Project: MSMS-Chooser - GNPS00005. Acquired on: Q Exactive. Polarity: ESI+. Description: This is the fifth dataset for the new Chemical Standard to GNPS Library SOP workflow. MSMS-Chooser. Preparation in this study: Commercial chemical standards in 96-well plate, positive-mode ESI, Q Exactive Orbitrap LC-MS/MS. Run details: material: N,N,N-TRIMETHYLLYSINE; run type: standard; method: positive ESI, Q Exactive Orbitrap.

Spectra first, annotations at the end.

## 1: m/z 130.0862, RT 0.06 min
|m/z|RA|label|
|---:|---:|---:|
|84.081|999|C5H10N+ loss of CH2O2|
|130.087|423|C6H12NO2+ (precursor)|
|116.972|406||
|57.936|79||
|117.980|76||
|118.968|48||
|114.957|44||
|104.949|40||
|115.965|34||
|59.941|31||
|98.962|27||
|88.113|24||
|117.970|23||
|75.946|16||
|100.968|13||
|75.936|12||
|58.944|12||
|119.975|12||
|115.954|11||
## 2: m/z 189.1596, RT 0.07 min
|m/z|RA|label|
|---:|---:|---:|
|130.086|999|C6H12NO2+ loss of C3H9N|
|84.081|992|C5H10N+|
|189.160|590|C9H21N2O2+ (precursor)|
|60.082|435|C3H10N+|
|144.138|35||
## 3: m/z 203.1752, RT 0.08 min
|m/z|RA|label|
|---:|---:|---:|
|84.081|999|C5H10N+|
|144.102|959|C7H14NO2+ loss of C3H9N|
|203.175|226|C10H23N2O2+ (precursor)|
|60.082|210|C3H10N+|
|102.092|44|C5H12NO+|
|62.061|30||
|84.960|16||
|163.035|11||
|103.095|11||
## 4: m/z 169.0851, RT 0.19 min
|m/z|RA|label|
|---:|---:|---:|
|109.065|999|C7H9O+ loss of C2H4O2|
|123.081|502|C8H11O+ loss of CH2O2|
|81.071|377|C6H9+ loss of C3H4O3|
|111.045|264|C6H7O2+ loss of C3H6O|
|84.960|247||
|169.086|195|C9H13O3+ (precursor)|
|56.966|135||
|127.076|125|C7H11O2+ loss of C2H2O|
|130.982|107||
|116.966|67||
|151.076|63|C9H11O2+ loss of H2O|
|102.971|61||
|154.942|51||
|95.086|51|C7H11+ loss of C2H2O3|
|159.014|47||
|144.998|43||
|141.091|36||
|95.050|30||
|154.831|29||
|56.033|25||
## 5: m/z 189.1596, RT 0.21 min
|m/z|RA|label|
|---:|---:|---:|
|130.087|999|C6H12NO2+ loss of C3H9N|
|84.081|957|C5H10N+|
|189.160|629|C9H21N2O2+ (precursor)|
|60.082|451|C3H10N+|
|84.960|32||
|144.139|28||
|178.934|26||
|132.929|14||
|67.055|11||
|160.924|11||

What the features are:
1 (130.0862): Composition C6H12NO2+; not identified further. Likely class: Carboxylic acids and derivatives. Possibly formed in the source.
2 (189.1596): Composition C9H21N2O2+; not identified further. Likely class: Carboxylic acids and derivatives. (p = 1.00)
3 (203.1752): Composition C10H23N2O2+; not identified further.
4 (169.0851): C9H13O3+; most likely C9H12O3 as [M+H]+. No structure assigned. (p = 0.90).
Structure candidates for C9H12O3 [M+H]+, most likely first: 18% 3-methyl-2-(3-oxobutyl)-2H-furan-5-one, CC(=O)CCC1OC(=O)C=C1C; 14% 3,5-dimethyl-5-(2-oxopropyl)furan-2-one, CC(=O)CC1(C)C=C(C)C(=O)O1; 7% CC(=O)CCC1=C(C)COC1=O (in silico); 3% CC(=O)CC1OC(=O)C(C)=C1C (in silico); 58% other
5 (189.1596): Composition C9H21N2O2+; not identified further. Likely class: Carboxylic acids and derivatives. (p = 1.00)
